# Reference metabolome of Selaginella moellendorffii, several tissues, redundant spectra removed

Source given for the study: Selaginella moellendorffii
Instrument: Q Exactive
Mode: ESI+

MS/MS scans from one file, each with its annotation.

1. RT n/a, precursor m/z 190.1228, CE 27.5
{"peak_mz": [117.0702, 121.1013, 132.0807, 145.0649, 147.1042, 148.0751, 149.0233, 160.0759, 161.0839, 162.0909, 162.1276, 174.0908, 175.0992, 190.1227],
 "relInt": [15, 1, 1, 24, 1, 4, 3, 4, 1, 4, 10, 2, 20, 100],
 "annotation": ["C9H9+ (C3H7NO lost)", "", "C9H10N+ (C3H6O lost)", "C10H9O+ (C2H7N lost)", "", "C9H10NO+ (C3H6 lost)", "", "C10H10NO+ (C2H6 lost)", "", "C10H12NO+ (C2H4 lost)", "C11H16N+ (CO lost)", "C11H12NO+ (CH4 lost)", "C11H13NO+•", "precursor"]}
Interpretation: Ion formula C12H16NO+; adduct and structure open.

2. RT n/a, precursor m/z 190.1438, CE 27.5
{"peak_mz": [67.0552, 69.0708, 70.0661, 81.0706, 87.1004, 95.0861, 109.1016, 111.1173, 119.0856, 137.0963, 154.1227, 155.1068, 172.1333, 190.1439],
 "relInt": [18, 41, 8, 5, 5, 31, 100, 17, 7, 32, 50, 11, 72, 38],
 "annotation": ["C5H7+", "C5H9+", "", "C6H9+", "", "C7H11+ (C2H9NO3 lost)", "C8H13+ (CH7NO3 lost)", "C8H15+ (CH5NO3 lost)", "", "C9H13O+ (2 H2O + NH3 lost)", "C9H16NO+ (2 H2O lost)", "C9H15O2+ (H2O + NH3 lost)", "C9H18NO2+ (H2O lost)", "precursor"]}
Interpretation: Level 3: related to the [M+H]+ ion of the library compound, CCCC(C)CC(CN)CC(=O)O, with +O -CH2 (+1.9793 Da). So [M+H]+ of C9H19NO3. The link is tentative.

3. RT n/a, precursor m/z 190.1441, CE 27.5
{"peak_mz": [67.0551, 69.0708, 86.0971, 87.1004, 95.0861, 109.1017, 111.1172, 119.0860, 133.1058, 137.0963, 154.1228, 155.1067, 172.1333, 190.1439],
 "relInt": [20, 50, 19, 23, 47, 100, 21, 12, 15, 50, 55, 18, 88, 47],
 "annotation": ["C5H7+", "C5H9+", "C5H12N+", "", "C7H11+ (C2H9NO3 lost)", "C8H13+ (CH7NO3 lost)", "C8H15+ (CH5NO3 lost)", "C9H11+ (H9NO3 lost)", "", "C9H13O+ (2 H2O + NH3 lost)", "C9H16NO+ (2 H2O lost)", "C9H15O2+ (H2O + NH3 lost)", "C9H18NO2+ (H2O lost)", "precursor"]}
Interpretation: C9H20NO3+; most likely C9H19NO3 as [M+H]+. No structure assigned.

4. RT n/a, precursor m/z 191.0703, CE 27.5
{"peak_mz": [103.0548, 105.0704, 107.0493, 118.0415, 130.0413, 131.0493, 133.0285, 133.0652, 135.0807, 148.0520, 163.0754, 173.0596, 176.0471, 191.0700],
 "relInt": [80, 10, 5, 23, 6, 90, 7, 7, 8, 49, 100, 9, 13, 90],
 "annotation": ["C8H7+ (C3H4O3 lost)", "C8H9+ (C3H2O3 lost)", "C7H7O+ (C4H4O2 lost)", "C8H6O+•", "", "C9H7O+ (C2H4O2 lost)", "C8H5O2+ (C3H6O lost)", "C9H9O+ (C2H2O2 lost)", "C9H11O+ (C2O2 lost)", "C9H8O2+•", "C10H11O2+ (CO lost)", "C11H9O2+ (H2O lost)", "C10H8O3+•", "precursor"]}
Interpretation: Ion formula C11H11O3+; adduct and structure open.

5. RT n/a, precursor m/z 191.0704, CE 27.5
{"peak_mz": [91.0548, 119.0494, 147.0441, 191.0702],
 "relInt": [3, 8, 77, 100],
 "annotation": ["", "C8H7O+ (C3H4O2 lost)", "C9H7O2+ (C2H4O lost)", "precursor"]}
Interpretation: Ion formula C11H11O3+; adduct and structure open.

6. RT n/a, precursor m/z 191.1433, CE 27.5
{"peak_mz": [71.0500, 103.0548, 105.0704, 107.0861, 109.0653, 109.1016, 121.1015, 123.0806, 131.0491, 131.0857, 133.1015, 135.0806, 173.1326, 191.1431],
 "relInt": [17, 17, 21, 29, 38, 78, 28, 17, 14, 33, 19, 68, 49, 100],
 "annotation": ["C4H7O+", "C8H7+ (C5H12O lost)", "C8H9+ (C5H10O lost)", "C8H11+ (C5H8O lost)", "C7H9O+ (C6H10 lost)", "C8H13+ (C5H6O lost)", "C9H13+ (C4H6O lost)", "C8H11O+ (C5H8 lost)", "", "C10H11+ (C3H8O lost)", "C10H13+ (C3H6O lost)", "C9H11O+ (C4H8 lost)", "C13H17+ (H2O lost)", "precursor"]}
Interpretation: Ion formula C13H19O+; adduct and structure open.
Candidates for C13H18O [M+H]+, with the chance of each: 4-(2,6,6-trimethylcyclohex-2-en-1-ylidene)but-3-en-2-one, CC(=O)C=C=C1C(C)=CCCC1(C)C (23%); 4-(6,6-dimethyl-2-bicyclo[3.1.1]hept-2-enyl)but-3-en-2-one, CC(=O)C=CC1=CCC2CC1C2(C)C (8%); other (69%)

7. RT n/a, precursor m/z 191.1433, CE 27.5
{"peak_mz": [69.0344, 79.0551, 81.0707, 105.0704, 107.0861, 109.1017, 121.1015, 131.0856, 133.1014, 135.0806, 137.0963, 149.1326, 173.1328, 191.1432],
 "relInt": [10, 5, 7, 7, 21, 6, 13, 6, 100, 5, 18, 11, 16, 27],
 "annotation": ["C4H5O+", "C6H7+", "C6H9+", "C8H9+ (C5H10O lost)", "C8H11+ (C5H8O lost)", "C8H13+ (C5H6O lost)", "C9H13+ (C4H6O lost)", "C10H11+ (C3H8O lost)", "C10H13+ (C3H6O lost)", "C9H11O+ (C4H8 lost)", "C9H13O+ (C4H6 lost)", "C11H17+ (C2H2O lost)", "C13H17+ (H2O lost)", "precursor"]}
Interpretation: Ion formula C13H19O+; adduct and structure open.
Candidates, with the chance of each: CC1=CC(=O)CC(C)(C)C1C=CC(C)O as [M+H-H2O]+ (9%); 4-(2,6,6-Trimethylcyclohexa-1,3-dienyl)but-3-en-2-one, CC(=O)C=CC1=C(C)C=CCC1(C)C as [M+H]+ (5%); CC(=O)C=CC1C(C)=CCC(O)C1(C)C as [M+H-H2O]+ (4%); Megastigmatrienone, C=CC=CC1C(C)=CC(=O)CC1(C)C as [M+H]+ (3%); other (79%)

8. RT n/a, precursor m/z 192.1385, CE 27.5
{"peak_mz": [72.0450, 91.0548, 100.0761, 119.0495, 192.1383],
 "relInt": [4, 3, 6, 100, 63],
 "annotation": ["C3H6NO+", "C7H7+ from *c1cccc(C)c1", "C5H10NO+ from *C(=O)N(CC)CC", "C8H7O+ from *C(=O)c1cccc(C)c1", "precursor"]}
Interpretation: Level 2: DEET | C12H17NO | [M+H]+ | CCN(CC)C(=O)c1cccc(C)c1

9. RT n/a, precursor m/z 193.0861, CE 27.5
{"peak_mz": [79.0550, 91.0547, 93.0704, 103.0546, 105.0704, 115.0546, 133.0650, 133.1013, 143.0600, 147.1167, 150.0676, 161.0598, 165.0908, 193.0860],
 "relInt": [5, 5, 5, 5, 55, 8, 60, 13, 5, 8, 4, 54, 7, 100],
 "annotation": ["C6H7+", "C7H7+", "C7H9+", "C8H7+ (C3H6O3 lost)", "C8H9+ (C3H4O3 lost)", "C9H7+ (C2H6O3 lost)", "C9H9O+ (C2H4O2 lost)", "", "", "", "", "C10H9O2+ (CH4O lost)", "C10H13O2+ (CO lost)", "precursor"]}
Interpretation: Ion formula C11H13O3+; adduct and structure open.

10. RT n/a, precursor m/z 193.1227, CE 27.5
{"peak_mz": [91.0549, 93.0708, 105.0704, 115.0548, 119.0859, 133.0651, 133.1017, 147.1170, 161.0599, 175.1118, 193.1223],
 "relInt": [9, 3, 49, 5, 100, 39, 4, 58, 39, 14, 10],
 "annotation": ["C7H7+", "", "C8H9+ (C4H8O2 lost)", "C9H7+ (C3H10O2 lost)", "C9H11+ (C3H6O2 lost)", "C9H9O+ (C3H8O lost)", "", "C11H15+ (CH2O2 lost)", "", "C12H15O+ (H2O lost)", "precursor"]}
Interpretation: Ion formula C12H17O2+; adduct and structure open.
Candidates for C12H18O3 [M+H-H2O]+, with the chance of each: Jasmonic acid, CCC=CCC1C(=O)CCC1CC(=O)O (13%); other (87%)

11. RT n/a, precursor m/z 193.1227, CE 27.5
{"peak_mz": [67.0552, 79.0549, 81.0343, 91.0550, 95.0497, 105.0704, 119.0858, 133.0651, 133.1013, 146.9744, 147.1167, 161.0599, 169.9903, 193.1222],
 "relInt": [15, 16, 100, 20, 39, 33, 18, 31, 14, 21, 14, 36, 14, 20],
 "annotation": ["C5H7+", "C6H7+", "C5H5O+", "C7H7+", "C6H7O+ (C6H10O lost)", "C8H9+ (C4H8O2 lost)", "C9H11+ (C3H6O2 lost)", "C9H9O+ (C3H8O lost)", "C10H13+ (C2H4O2 lost)", "", "C11H15+ (CH2O2 lost)", "", "", "precursor"]}
Interpretation: Ion formula C12H17O2+; adduct and structure open.

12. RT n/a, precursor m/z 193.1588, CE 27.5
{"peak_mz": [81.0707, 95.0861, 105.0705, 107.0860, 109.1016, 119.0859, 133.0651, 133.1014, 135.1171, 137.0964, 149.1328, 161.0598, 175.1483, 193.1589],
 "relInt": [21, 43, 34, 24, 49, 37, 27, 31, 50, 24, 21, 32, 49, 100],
 "annotation": ["C6H9+", "C7H11+ (C6H10O lost)", "C8H9+ (C5H12O lost)", "C8H11+ (C5H10O lost)", "C8H13+ (C5H8O lost)", "C9H11+ (C4H10O lost)", "", "C10H13+ (C3H8O lost)", "C10H15+ (C3H6O lost)", "C9H13O+ (C4H8 lost)", "C11H17+ (C2H4O lost)", "", "C13H19+ (H2O lost)", "precursor"]}
Interpretation: Ion formula C13H21O+; adduct and structure open.
Candidates for C13H20O [M+H]+, with the chance of each: Ionone, CC(=O)C=CC1C(C)=CCCC1(C)C (12%); other (88%)

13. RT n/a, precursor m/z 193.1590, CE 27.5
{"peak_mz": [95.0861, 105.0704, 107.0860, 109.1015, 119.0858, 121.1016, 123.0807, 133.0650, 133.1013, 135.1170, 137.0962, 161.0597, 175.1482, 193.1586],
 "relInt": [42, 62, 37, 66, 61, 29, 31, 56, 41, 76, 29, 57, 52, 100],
 "annotation": ["C7H11+ (C6H10O lost)", "C8H9+ (C5H12O lost)", "C8H11+ (C5H10O lost)", "C8H13+ (C5H8O lost)", "C9H11+ (C4H10O lost)", "C9H13+ (C4H8O lost)", "C8H11O+ (C5H10 lost)", "", "C10H13+ (C3H8O lost)", "C10H15+ (C3H6O lost)", "C9H13O+ (C4H8 lost)", "", "C13H19+ (H2O lost)", "precursor"]}
Interpretation: Ion formula C13H21O+; adduct and structure open.
Candidates for C13H20O [M+H]+, with the chance of each: Ionone, CC(=O)C=CC1C(C)=CCCC1(C)C (12%); other (88%)

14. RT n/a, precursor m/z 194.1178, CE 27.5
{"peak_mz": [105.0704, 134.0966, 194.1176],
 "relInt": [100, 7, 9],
 "annotation": ["C8H9+ (C3H7NO2 lost)", "C9H12N+ (C2H4O2 lost)", "precursor"]}
Interpretation: Ion formula C11H16NO2+; adduct and structure open.

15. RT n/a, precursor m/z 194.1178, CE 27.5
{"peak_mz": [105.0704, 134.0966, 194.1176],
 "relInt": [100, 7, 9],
 "annotation": ["C8H9+ (C3H7NO2 lost)", "C9H12N+ (C2H4O2 lost)", "precursor"]}
Interpretation: Ion formula C11H16NO2+; adduct and structure open.

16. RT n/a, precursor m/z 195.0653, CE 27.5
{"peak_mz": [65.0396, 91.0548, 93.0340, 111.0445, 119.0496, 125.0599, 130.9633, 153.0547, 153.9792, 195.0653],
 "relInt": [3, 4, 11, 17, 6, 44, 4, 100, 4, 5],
 "annotation": ["C5H5+", "", "C6H5O+", "", "", "C7H9O2+ (C3H2O2 lost)", "", "C8H9O3+ (C2H2O lost)", "", "precursor"]}
Interpretation: Level 3: C10H10O4 | [M+H]+ | Vanillin acetate or isomer | C(=O)c1ccc(OC(C)=O)c(OC)c1

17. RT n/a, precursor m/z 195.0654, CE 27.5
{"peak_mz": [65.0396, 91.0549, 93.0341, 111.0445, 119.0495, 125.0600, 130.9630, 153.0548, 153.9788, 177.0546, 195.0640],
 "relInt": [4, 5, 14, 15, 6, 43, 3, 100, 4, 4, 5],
 "annotation": ["C5H5+", "", "C6H5O+", "", "", "C7H9O2+ (C3H2O2 lost)", "", "C8H9O3+ (C2H2O lost)", "", "", "precursor"]}
Interpretation: Formula C10H10O4, ion [M+H]+. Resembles Vanillin acetate (COc1cc(C=O)ccc1OC(C)=O) but not peak for peak; possibly an isomer.

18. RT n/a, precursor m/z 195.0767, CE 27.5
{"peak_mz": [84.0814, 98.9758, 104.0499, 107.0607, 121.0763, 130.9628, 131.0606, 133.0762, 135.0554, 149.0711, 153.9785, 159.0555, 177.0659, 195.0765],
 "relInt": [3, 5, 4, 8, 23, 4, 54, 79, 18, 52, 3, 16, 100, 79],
 "annotation": ["", "", "C7H6N+ (C2H5NO3 lost)", "C6H7N2+ (C3H4O3 lost)", "C7H9N2+ (C2H2O3 lost)", "", "C8H7N2+ (CH2O2 + H2O lost)", "C8H9N2+ (CH2O3 lost)", "C7H7N2O+ (C2H4O2 lost)", "C8H9N2O+ (CH2O2 lost)", "", "C9H7N2O+ (2 H2O lost)", "C9H9N2O2+ (H2O lost)", "precursor"]}
Interpretation: C9H11N2O3+; most likely C9H10N2O3 as [M+H]+. No structure assigned.

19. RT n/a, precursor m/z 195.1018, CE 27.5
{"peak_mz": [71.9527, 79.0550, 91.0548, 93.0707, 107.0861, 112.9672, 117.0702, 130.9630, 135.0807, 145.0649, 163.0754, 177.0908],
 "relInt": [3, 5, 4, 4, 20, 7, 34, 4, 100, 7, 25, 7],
 "annotation": ["", "C6H7+", "C7H7+", "C7H9+", "C8H11+ (C3H4O3 lost)", "", "C9H9+ (C2H6O3 lost)", "", "C9H11O+ (C2H4O2 lost)", "", "C10H11O2+ (CH4O lost)", ""]}
Interpretation: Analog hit: 2,6-Dimethoxy-4-methylphenol | COc1cc(C)cc(OC)c1O | [M+H]+ | delta +26.0157 | +C2H2. That gives C11H14O3 ([M+H]+). Suggests C2H2 more (two carbons and a double bond). The link is tentative.

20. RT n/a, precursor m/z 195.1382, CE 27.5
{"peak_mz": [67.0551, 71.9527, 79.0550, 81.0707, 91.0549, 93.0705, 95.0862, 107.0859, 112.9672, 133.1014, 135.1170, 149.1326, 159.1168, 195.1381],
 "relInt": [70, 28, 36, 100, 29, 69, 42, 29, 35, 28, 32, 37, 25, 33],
 "annotation": ["C5H7+", "", "C6H7+", "C6H9+", "C7H7+", "C7H9+", "C7H11+", "C8H11+ (C4H8O2 lost)", "", "C10H13+ (C2H6O2 lost)", "C10H15+ (C2H4O2 lost)", "C11H17+ (CH2O2 lost)", "C12H15+ (2 H2O lost)", "precursor"]}
Interpretation: Ion formula C12H19O2+; adduct and structure open.

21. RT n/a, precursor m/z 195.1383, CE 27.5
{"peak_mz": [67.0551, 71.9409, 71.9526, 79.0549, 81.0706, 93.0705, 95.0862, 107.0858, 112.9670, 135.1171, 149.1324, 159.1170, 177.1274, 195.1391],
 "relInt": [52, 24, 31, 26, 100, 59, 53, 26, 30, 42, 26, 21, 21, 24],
 "annotation": ["C5H7+", "", "", "C6H7+", "C6H9+", "C7H9+", "C7H11+", "C8H11+ (C4H8O2 lost)", "", "C10H15+ (C2H4O2 lost)", "C11H17+ (CH2O2 lost)", "C12H15+ (2 H2O lost)", "C12H17O+ (H2O lost)", "precursor"]}
Interpretation: Ion formula C12H19O2+; adduct and structure open.

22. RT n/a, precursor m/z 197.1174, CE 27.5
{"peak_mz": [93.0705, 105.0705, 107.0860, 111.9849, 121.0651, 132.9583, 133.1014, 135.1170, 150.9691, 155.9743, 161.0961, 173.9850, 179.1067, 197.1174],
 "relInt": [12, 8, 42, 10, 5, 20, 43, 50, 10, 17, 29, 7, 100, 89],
 "annotation": ["C7H9+", "C8H9+ (C3H8O3 lost)", "C8H11+ (C3H6O3 lost)", "", "C8H9O+ (C3H8O2 lost)", "", "C10H13+ (CH2O2 + H2O lost)", "C10H15+ (CH2O3 lost)", "", "", "C11H13O+ (2 H2O lost)", "", "C11H15O2+ (H2O lost)", "precursor"]}
Interpretation: [M+H]+ of Loliolide (C11H16O3); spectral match. CC1(C)CC(O)CC2(C)OC(=O)C=C12

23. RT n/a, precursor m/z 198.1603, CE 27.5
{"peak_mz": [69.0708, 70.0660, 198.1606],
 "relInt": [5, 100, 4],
 "annotation": ["C5H9+", "C4H8N+", "precursor"]}
Interpretation: C10H20N3O+; most likely C10H19N3O as [M+H]+. No structure assigned.
Candidates for C10H19N3O [M+H]+, with the chance of each: (4-methylpiperazin-1-yl)-pyrrolidin-2-ylmethanone, CN1CCN(C(=O)C2CCCN2)CC1 (15%); other (85%)

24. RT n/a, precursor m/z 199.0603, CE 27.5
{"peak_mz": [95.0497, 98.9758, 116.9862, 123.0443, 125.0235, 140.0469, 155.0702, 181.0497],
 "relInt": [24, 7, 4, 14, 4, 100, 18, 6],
 "annotation": ["C6H7O+", "", "", "C7H7O2+ (C2H4O3 lost)", "C6H5O3+ (C3H6O2 lost)", "C7H8O3+•", "C8H11O3+ (CO2 lost)", "C9H9O4+ (H2O lost)"]}
Interpretation: Level 2: Syringic acid | C9H10O5 | [M+H]+ | COc1cc(C(=O)O)cc(OC)c1O

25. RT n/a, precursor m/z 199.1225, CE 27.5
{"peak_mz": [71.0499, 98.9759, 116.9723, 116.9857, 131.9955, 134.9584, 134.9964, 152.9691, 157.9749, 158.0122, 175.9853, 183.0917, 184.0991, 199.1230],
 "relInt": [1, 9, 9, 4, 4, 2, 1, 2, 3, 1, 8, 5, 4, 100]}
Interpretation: No annotation.

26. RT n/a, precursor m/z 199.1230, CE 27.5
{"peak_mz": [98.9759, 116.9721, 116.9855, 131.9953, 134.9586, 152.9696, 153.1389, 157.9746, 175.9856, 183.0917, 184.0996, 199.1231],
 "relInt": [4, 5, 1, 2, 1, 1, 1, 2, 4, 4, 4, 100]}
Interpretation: No confident match or formula.

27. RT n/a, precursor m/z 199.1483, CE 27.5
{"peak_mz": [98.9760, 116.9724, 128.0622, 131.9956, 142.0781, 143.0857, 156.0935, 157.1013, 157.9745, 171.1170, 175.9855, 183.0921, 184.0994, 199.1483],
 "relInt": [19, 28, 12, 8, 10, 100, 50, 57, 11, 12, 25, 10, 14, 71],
 "annotation": ["", "", "C10H8+•", "", "", "C11H11+ (C4H8 lost)", "C12H12+•", "C12H13+ (C3H6 lost)", "", "C13H15+ (C2H4 lost)", "", "", "", "precursor"]}
Interpretation: Ion formula C15H19+; adduct and structure open.

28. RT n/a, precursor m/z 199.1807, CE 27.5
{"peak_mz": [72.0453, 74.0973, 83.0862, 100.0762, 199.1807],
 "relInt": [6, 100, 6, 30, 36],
 "annotation": ["C3H6NO+", "C4H12N+", "C6H11+", "C5H10NO+ (C6H13N lost)", "precursor"]}
Interpretation: C11H23N2O+; most likely C11H22N2O as [M+H]+. No structure assigned. Likely class: Organic carbonic acids and derivatives.
Candidates for C11H22N2O [M+H]+, with the chance of each: 3-cyclohexyl-1,1-diethylurea, CCN(CC)C(=O)NC1CCCCC1 (20%); other (80%)

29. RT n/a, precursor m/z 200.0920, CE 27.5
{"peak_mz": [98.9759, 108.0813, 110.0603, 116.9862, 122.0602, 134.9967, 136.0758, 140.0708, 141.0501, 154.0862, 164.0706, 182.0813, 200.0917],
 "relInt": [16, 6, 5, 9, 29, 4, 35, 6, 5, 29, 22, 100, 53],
 "annotation": ["", "C7H10N+ (C2H4O4 lost)", "C6H8NO+ (C3H6O3 lost)", "", "C7H8NO+ (C2H6O3 lost)", "", "C8H10NO+ (CH2O2 + H2O lost)", "C7H10NO2+ (C2H4O2 lost)", "", "C8H12NO2+ (CH2O2 lost)", "C9H10NO2+ (2 H2O lost)", "C9H12NO3+ (H2O lost)", "precursor"]}
Interpretation: Ion formula C9H14NO4+; adduct and structure open.

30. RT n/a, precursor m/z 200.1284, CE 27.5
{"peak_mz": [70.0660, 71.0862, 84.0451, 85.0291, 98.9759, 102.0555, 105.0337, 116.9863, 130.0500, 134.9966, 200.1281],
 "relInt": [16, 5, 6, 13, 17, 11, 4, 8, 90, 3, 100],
 "annotation": ["C4H8N+", "C5H11+", "C4H6NO+", "C4H5O2+", "", "C4H8NO2+ (C6H10O lost)", "C7H5O+ (C3H13NO2 lost)", "", "C5H8NO3+ (C5H10 lost)", "", "precursor"]}
Interpretation: Ion formula C10H18NO3+; adduct and structure open.

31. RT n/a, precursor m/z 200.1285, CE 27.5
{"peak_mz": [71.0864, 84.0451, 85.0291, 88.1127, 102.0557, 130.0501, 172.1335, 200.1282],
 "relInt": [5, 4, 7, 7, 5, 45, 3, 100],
 "annotation": ["C5H11+", "C4H6NO+", "C4H5O2+", "C5H14N+", "C4H8NO2+ (C6H10O lost)", "C5H8NO3+ (C5H10 lost)", "C9H18NO2+ (CO lost)", "precursor"]}
Interpretation: Ion formula C10H18NO3+; adduct and structure open.

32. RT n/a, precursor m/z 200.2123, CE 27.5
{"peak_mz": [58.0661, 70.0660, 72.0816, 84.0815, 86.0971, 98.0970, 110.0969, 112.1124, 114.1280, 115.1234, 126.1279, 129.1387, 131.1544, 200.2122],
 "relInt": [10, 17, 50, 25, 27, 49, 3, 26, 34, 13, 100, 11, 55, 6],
 "annotation": ["C3H8N+", "C4H8N+", "C4H10N+", "C5H10N+", "C5H12N+", "C6H12N+", "", "C7H14N+ (C4H12N2 lost)", "C7H16N+ (C4H10N2 lost)", "C6H15N2+ (C5H11N lost)", "C8H16N+ (C3H10N2 lost)", "C7H17N2+ (C4H9N lost)", "C7H19N2+ (C4H7N lost)", "precursor"]}
Interpretation: Ion formula C11H26N3+; adduct and structure open.
Candidates for C11H25N3 [M+H]+, with the chance of each: NCCCNCCCNC1CCCC1 (in silico) (11%); other (89%)

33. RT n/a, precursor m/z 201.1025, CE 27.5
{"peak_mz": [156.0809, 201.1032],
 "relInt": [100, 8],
 "annotation": ["C11H10N+ (CH3NO lost)", "precursor"]}
Interpretation: C12H13N2O+; most likely C12H12N2O as [M+H]+. No structure assigned.
